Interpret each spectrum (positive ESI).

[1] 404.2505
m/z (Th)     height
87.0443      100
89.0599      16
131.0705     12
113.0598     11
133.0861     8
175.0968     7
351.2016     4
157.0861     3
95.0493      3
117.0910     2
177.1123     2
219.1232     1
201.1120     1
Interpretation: Ion formula C16H38NO10+; adduct and structure open. Another ion of the same compound would help confirm this. (p = 0.90). RT = 139 s

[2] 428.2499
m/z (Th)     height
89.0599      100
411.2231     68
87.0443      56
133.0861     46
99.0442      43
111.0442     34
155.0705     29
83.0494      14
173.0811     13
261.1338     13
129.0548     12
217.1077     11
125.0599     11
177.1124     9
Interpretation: Likely formula C18H34O10 ([M+NH4]+, ion C18H38NO10+). (p = 0.98). RT = 142 s

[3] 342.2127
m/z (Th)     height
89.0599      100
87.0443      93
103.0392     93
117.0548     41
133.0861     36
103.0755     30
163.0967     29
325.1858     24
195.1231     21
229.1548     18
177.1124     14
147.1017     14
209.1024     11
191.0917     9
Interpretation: Fragment formulas: 103.0392 C4H7O3+, 89.0599 C4H9O2+, 87.0443 C4H7O2+. Ion formula C14H32NO8+; adduct and structure open. (p = 0.99). RT = 157 s

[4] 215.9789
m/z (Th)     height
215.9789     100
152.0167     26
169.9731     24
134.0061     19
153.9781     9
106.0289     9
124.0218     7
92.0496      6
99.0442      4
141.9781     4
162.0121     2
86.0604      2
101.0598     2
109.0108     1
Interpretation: Neutral losses: O2S (sulfur dioxide) to 152.0167. [M+H]+ of 2-Benzothiazolesulfonic acid (C7H5NO3S2); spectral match. O=S(=O)(O)c1nc2ccccc2s1 No standard was run, so an isomer is possible. RT = 116 s

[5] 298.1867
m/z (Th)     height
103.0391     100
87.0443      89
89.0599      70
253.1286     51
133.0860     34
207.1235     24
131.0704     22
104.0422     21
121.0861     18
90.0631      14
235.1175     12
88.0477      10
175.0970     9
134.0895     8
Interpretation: Peaks explained: 253.1286 C10H21O7+, 207.1235 C9H19O5+, 131.0704 C6H11O3+, 103.0391 C4H7O3+, 89.0599 C4H9O2+, 87.0443 C4H7O2+. Likely formula C12H24O7 ([M+NH4]+, ion C12H28NO7+). (p = 0.94). RT = 62 s.
Structure candidates for C12H24O7 [M+NH4]+, most likely first: 0.48 CCOC(=O)COCCOCCOCCOCCO | 0.52 other

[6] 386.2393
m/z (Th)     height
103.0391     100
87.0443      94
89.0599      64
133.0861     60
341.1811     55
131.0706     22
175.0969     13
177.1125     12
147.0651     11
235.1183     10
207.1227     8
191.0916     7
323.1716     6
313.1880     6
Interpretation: Peaks explained: 341.1811 C14H29O9+, 103.0391 C4H7O3+, 89.0599 C4H9O2+, 87.0443 C4H7O2+. Likely formula C16H32O9 ([M+NH4]+, ion C16H36NO9+). (p = 0.96). RT = 136 s.
Structure candidates for C16H32O9 [M+NH4]+, most likely first: 0.16 CCOC(=O)COCCOCCOCCOCCOCCOCCO | 0.84 other

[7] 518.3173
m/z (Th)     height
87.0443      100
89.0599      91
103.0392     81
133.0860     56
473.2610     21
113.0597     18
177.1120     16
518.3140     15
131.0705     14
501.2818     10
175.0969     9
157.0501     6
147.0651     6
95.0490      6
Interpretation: Fragments: 473.2610 C20H41O12+, 103.0392 C4H7O3+, 89.0599 C4H9O2+, 87.0443 C4H7O2+. Likely formula C22H44O12 ([M+NH4]+, ion C22H48NO12+). (p = 0.91). RT = 164 s.
Structure candidates for C22H44O12 [M+NH4]+, most likely first: 0.20 CCOC(=O)COCCOCCOCCOCCOCCOCCOCCOCCOCCO (in silico) | 0.03 COC(=O)CCOCCOCCOCCOCCOCCOCCOCCOCCOCCO | 0.77 other

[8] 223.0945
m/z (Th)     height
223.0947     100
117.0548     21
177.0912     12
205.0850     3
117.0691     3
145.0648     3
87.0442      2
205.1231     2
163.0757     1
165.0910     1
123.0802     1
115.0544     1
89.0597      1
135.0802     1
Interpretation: Likely formula C10H16O4 ([M+Na]+, ion C10H16NaO4+). (p = 0.92). RT = 80 s

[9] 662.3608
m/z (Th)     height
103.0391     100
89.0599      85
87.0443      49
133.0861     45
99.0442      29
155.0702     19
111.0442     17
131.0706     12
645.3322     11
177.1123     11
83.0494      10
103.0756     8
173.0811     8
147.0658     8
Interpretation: Fragment formulas: 155.0702 C8H11O3+, 111.0442 C6H7O2+, 103.0391 C4H7O3+, 99.0442 C5H7O2+, 89.0599 C4H9O2+, 87.0443 C4H7O2+. Likely formula C28H52O16 ([M+NH4]+, ion C28H56NO16+). (p = 0.95). RT = 177 s

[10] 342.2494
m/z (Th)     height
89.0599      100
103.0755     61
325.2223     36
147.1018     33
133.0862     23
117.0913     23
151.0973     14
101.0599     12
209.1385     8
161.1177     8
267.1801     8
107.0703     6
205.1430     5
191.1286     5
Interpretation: Peaks explained: 103.0755 C5H11O2+, 89.0599 C4H9O2+. Likely formula C15H32O7 ([M+NH4]+, ion C15H36NO7+). (p = 0.91). RT = 171 s

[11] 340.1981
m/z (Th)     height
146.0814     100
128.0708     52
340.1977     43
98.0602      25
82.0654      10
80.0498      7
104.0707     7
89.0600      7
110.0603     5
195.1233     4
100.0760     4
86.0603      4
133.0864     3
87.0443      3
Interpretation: Main product ions: 146.0814 C6H12NO3+, 128.0708 C6H10NO2+, 98.0602 C5H8NO+, 82.0654 C5H8N+. Likely formula C14H29NO8 ([M+H]+, ion C14H30NO8+). (p = 0.96). RT = 35 s

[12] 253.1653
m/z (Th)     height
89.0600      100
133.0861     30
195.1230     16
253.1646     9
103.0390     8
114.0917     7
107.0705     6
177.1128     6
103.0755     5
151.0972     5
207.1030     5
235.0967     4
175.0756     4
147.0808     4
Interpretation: Fragments: 195.1230 C8H19O5+, 177.1128 C8H17O4+, 107.0705 C4H11O3+, 103.0755 C5H11O2+, 103.0390 C4H7O3+, 89.0600 C4H9O2+. Likely formula C11H24O6 ([M+H]+, ion C11H25O6+). (p = 0.91). RT = 110 s

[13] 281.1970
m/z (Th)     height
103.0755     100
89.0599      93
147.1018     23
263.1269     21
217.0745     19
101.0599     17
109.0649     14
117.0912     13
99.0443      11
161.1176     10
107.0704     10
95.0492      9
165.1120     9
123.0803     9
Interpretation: Fragments: 147.1018 C7H15O3+, 117.0912 C6H13O2+, 109.0649 C7H9O+, 103.0755 C5H11O2+, 101.0599 C5H9O2+, 89.0599 C4H9O2+. Likely formula C13H28O6 ([M+H]+, ion C13H29O6+). (p = 0.94). RT = 162 s

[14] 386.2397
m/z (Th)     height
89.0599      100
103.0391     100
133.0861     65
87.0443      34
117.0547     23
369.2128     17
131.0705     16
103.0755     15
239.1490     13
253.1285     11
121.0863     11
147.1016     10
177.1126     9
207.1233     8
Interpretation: Peaks explained: 369.2128 C16H33O9+, 131.0705 C6H11O3+, 117.0547 C5H9O3+, 103.0391 C4H7O3+, 89.0599 C4H9O2+, 87.0443 C4H7O2+. Likely formula C16H32O9 ([M+NH4]+, ion C16H36NO9+). (p = 0.95). RT = 167 s.
Structure candidates for C16H32O9 [M+NH4]+, most likely first: 0.50 COCCOCCOCCOCCOCCOCCOCC(=O)OC | 0.08 COCCOCCOCCOCCOCCOCCOCCC(=O)O | 0.42 other

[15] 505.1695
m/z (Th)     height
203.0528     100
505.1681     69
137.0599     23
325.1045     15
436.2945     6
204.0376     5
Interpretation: Fragment formulas: 325.1045 C17H18NaO5+, 203.0528 C6H12NaO6+, 137.0599 C8H9O2+. Ion formula C23H30NaO11+; adduct and structure open. (p = 0.99). RT = 106 s

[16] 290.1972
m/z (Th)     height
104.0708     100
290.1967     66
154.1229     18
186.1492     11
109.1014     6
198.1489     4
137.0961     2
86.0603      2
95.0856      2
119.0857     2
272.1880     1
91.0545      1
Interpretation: Best ion formula, uncertain: C14H28NO5+. Another ion of the same compound would help confirm this. (p = 0.59). RT = 180 s

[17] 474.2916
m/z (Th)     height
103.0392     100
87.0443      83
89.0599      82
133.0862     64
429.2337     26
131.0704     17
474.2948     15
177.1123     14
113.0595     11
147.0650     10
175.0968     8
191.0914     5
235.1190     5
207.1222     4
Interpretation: Likely formula C20H40O11 ([M+NH4]+, ion C20H44NO11+). (p = 0.97). RT = 157 s.
Structure candidates for C20H40O11 [M+NH4]+, most likely first: 0.19 CCOC(=O)COCCOCCOCCOCCOCCOCCOCCOCCO (in silico) | 0.81 other

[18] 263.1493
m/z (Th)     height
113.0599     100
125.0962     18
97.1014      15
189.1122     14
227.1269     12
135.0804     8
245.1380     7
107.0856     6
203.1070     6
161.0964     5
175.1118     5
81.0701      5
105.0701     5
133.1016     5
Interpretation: Assigned ions: 125.0962 C8H13O+, 113.0599 C6H9O2+. Likely formula C12H22O6 ([M+H]+, ion C12H23O6+). (p = 0.74). RT = 181 s

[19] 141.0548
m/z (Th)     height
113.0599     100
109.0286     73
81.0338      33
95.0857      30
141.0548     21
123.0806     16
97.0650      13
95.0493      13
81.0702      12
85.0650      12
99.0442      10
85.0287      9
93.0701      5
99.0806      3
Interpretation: Fragment formulas: 113.0599 C6H9O2+, 109.0286 C6H5O2+, 97.0650 C6H9O+, 95.0493 C6H7O+, 85.0650 C5H9O+, 81.0338 C5H5O+. Ion formula C7H9O3+; adduct and structure open. (p = 1.00). RT = 121 s

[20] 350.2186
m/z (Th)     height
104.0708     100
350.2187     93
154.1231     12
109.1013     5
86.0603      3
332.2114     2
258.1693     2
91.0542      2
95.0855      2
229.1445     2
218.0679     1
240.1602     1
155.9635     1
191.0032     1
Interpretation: Formula only (level 4): ion C16H32NO7+; adduct uncertain. RT = 146 s

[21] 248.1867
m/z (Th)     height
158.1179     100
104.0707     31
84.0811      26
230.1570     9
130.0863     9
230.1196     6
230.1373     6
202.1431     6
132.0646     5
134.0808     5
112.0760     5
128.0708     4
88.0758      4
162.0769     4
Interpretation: Fragments: 158.1179 C8H16NO2+, 104.0707 C4H10NO2+, 84.0811 C5H10N+. Ion formula C12H26NO4+; adduct and structure open. Likely class: Carboxylic acids and derivatives. (p = 0.99). RT = 59 s

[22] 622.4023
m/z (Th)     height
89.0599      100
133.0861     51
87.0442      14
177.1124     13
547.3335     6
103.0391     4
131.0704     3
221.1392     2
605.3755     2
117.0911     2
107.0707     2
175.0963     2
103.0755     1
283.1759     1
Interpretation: Fragment formulas: 89.0599 C4H9O2+, 87.0442 C4H7O2+. Likely formula C27H56O14 ([M+NH4]+, ion C27H60NO14+). (p = 0.95). RT = 184 s.
Structure candidates for C27H56O14 [M+NH4]+, most likely first: 0.30 COCCOCCOCCOCCOCCOCCOCCOCCOCCOCCOCCOCCOCCO | 0.04 CC(O)COCCOCCOCCOCCOCCOCCOCCOCCOCCOCCOCCOCCO (in silico) | 0.66 other

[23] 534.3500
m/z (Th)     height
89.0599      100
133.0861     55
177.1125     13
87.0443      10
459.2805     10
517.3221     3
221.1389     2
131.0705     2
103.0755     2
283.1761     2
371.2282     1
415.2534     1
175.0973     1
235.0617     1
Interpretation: Peaks explained: 177.1125 C8H17O4+, 89.0599 C4H9O2+, 87.0443 C4H7O2+. Likely formula C23H48O12 ([M+NH4]+, ion C23H52NO12+). (p = 0.99). RT = 176 s.
Structure candidates for C23H48O12 [M+NH4]+, most likely first: 0.30 CC(O)COCCOCCOCCOCCOCCOCCOCCOCCOCCOCCO | 0.28 COCCOCCOCCOCCOCCOCCOCCOCCOCCOCCOCCO | 0.12 OCCCOCCOCCOCCOCCOCCOCCOCCOCCOCCOCCO | 0.03 CC(CO)OCCOCCOCCOCCOCCOCCOCCOCCOCCOCCO (in silico) | 0.27 other

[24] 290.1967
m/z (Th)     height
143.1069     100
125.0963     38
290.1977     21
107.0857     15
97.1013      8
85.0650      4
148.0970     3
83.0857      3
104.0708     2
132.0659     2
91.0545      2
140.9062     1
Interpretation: Main product ions: 143.1069 C8H15O2+, 125.0963 C8H13O+. Ion formula C14H28NO5+; adduct and structure open. (p = 1.00). RT = 123 s

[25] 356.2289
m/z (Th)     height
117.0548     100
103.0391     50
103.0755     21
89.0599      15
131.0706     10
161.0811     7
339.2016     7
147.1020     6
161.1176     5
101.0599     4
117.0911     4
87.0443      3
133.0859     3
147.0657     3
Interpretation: Peaks explained: 117.0548 C5H9O3+, 103.0755 C5H11O2+, 103.0391 C4H7O3+, 89.0599 C4H9O2+. Likely formula C15H30O8 ([M+NH4]+, ion C15H34NO8+). (p = 0.98). RT = 175 s.
Structure candidates for C15H30O8 [M+NH4]+, most likely first: 0.18 CCOCCOCCOCCOCCOCCOCC(=O)OC | 0.09 COCCOCCOCCOCCOCCOCCC(=O)OC | 0.03 CCOC(=O)COCCOCCOCCOCCOCCOC | 0.70 other

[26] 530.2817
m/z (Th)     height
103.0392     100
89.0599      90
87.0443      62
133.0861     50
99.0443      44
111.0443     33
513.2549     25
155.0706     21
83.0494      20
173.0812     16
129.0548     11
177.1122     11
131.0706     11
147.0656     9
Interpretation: Assigned ions: 103.0392 C4H7O3+, 89.0599 C4H9O2+, 87.0443 C4H7O2+. Likely formula C22H40O13 ([M+NH4]+, ion C22H44NO13+). (p = 0.98). RT = 160 s

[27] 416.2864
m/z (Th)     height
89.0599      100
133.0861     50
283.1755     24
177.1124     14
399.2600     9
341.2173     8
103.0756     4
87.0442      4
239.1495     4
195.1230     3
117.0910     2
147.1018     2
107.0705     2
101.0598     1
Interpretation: Peaks explained: 399.2600 C18H39O9+, 341.2173 C15H33O8+, 283.1755 C12H27O7+, 177.1124 C8H17O4+, 103.0756 C5H11O2+, 89.0599 C4H9O2+. Likely formula C18H38O9 ([M+NH4]+, ion C18H42NO9+). (p = 0.97). RT = 171 s.
Structure candidates for C18H38O9 [M+NH4]+, most likely first: 0.13 CC(O)COC(C)COCCOCCOCCOCCOCCOCCO (in silico) | 0.05 COCCOCCOCCOCCOCCOCCOCCOCCCO | 0.05 COCCOCCOCCOCCOCCOCCOCCOCCOC | 0.03 CC(CO)OCC(C)OCCOCCOCCOCCOCCOCCO (in silico) | 0.74 other

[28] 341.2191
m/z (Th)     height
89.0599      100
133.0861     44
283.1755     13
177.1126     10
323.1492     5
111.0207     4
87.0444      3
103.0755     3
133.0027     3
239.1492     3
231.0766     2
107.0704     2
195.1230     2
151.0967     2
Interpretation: Main product ions: 283.1755 C12H27O7+, 177.1126 C8H17O4+, 89.0599 C4H9O2+. Likely formula C15H32O8 ([M+H]+, ion C15H33O8+). (p = 0.98). RT = 150 s.
Structure candidates for C15H32O8 [M+H]+, most likely first: 0.26 CC(O)COCCOCCOCCOCCOCCOCCO | 0.21 COCCOCCOCCOCCOCCOCCOCCO | 0.10 OCCCOCCOCCOCCOCCOCCOCCO | 0.08 CC(CO)OCCOCCOCCOCCOCCOCCO (in silico) | 0.35 other

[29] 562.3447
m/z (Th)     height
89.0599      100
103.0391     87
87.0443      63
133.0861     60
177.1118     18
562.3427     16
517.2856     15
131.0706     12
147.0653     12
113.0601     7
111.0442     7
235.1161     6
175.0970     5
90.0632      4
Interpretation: Likely formula C24H48O13 ([M+NH4]+, ion C24H52NO13+). Likely class: Carboxylic acids and derivatives. (p = 0.98). RT = 169 s.
Structure candidates for C24H48O13 [M+NH4]+, most likely first: 0.19 CCOC(=O)COCCOCCOCCOCCOCCOCCOCCOCCOCCOCCO (in silico) | 0.03 COC(=O)CCOCCOCCOCCOCCOCCOCCOCCOCCOCCOCCO | 0.78 other

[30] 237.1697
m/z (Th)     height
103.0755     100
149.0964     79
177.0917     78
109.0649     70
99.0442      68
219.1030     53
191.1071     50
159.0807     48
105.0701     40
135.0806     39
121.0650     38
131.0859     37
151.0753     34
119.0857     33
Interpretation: Main product ions: 149.0964 C10H13O+, 109.0649 C7H9O+, 103.0755 C5H11O2+. Likely formula C11H24O5 ([M+H]+, ion C11H25O5+). (p = 0.95). RT = 148 s

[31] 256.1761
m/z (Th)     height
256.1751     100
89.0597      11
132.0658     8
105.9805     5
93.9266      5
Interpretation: Ion formula C10H26NO6+; adduct and structure open. Another ion of the same compound would help confirm this. (p = 0.91). RT = 43 s

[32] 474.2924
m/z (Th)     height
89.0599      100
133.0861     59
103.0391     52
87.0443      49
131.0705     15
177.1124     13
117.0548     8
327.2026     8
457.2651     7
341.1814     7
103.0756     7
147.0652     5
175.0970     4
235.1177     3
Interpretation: Main product ions: 103.0391 C4H7O3+, 89.0599 C4H9O2+, 87.0443 C4H7O2+. Likely formula C20H40O11 ([M+NH4]+, ion C20H44NO11+). (p = 0.95). RT = 179 s.
Structure candidates for C20H40O11 [M+NH4]+, most likely first: 0.19 CCOC(=O)COCCOCCOCCOCCOCCOCCOCCOCCO (in silico) | 0.81 other

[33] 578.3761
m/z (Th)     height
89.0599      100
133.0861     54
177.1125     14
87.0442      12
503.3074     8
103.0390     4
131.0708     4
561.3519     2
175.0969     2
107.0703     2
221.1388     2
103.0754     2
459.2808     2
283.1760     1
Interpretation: Assigned ions: 177.1125 C8H17O4+, 89.0599 C4H9O2+, 87.0442 C4H7O2+. Likely formula C25H52O13 ([M+NH4]+, ion C25H56NO13+). (p = 0.99). RT = 181 s.
Structure candidates for C25H52O13 [M+NH4]+, most likely first: 0.30 COCCOCCOCCOCCOCCOCCOCCOCCOCCOCCOCCOCCO | 0.13 CC(O)COCCOCCOCCOCCOCCOCCOCCOCCOCCOCCOCCO | 0.04 OCCCOCCOCCOCCOCCOCCOCCOCCOCCOCCOCCOCCO (in silico) | 0.53 other

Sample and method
Species named by the depositors: Homo sapiens
Instrument: Q Exactive
Study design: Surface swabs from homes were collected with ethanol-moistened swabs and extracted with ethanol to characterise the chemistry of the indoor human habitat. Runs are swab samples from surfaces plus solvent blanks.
Setting: house
Material: surface swab
Extract: ethanol
Dataset: Homechem LCMS data
